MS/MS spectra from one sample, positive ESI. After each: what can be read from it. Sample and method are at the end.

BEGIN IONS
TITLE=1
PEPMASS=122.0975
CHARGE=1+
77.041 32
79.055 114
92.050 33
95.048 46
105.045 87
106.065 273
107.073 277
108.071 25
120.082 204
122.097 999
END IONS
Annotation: Likely formula C8H11N ([M+H]+, ion C8H12N+). Retention 438 s.
Assigned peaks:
122.097 C8H12N+ (precursor)
106.065 C7H8N+
92.050 C6H6N+
79.055 C6H7+
Ranked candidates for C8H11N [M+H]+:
2,4,6-Trimethylpyridine, Cc1cc(C)nc(C)c1 (38%)
2,3,6-trimethylpyridine, Cc1ccc(C)c(C)n1 (4%)
not listed (58%)

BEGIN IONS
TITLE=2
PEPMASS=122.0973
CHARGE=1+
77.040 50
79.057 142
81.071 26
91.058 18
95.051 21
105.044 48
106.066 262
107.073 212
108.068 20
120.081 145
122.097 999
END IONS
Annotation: Likely formula C8H11N ([M+H]+, ion C8H12N+). Likely class: Pyridines and derivatives. Retention 553 s.
Assigned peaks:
122.097 C8H12N+ (precursor)
106.066 C7H8N+
81.071 C6H9+
Ranked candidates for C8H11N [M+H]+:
2,4,6-Trimethylpyridine, Cc1cc(C)nc(C)c1 (38%)
2,3,6-trimethylpyridine, Cc1ccc(C)c(C)n1 (4%)
not listed (58%)

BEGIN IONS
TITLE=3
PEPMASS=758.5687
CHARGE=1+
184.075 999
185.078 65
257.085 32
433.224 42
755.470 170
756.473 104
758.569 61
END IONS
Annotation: phosphatidylcholine; PC 34:2; C42H80NO8P; [M+H]+. Retention 421 s.
Assigned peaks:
758.569 C42H81NO8P+ (precursor)
184.075 C12H10NO+

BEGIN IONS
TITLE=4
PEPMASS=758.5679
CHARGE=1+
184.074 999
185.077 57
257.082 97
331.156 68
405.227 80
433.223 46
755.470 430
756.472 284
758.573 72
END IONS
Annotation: Level 3: PC 34:2 | C42H80NO8P | [M+H]+. Retention 423 s.

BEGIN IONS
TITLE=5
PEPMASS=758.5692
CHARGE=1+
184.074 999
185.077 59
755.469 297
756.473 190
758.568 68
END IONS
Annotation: Lipid: PC 34:2 (C42H80NO8P, [M+H]+). Retention 416 s.

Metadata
Acquired on: impact HD
Study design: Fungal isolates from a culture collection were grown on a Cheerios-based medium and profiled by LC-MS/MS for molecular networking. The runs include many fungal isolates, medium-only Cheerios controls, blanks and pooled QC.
Sample: run type: blank; method: LC-MS/MS, Bruker impact HD
Project: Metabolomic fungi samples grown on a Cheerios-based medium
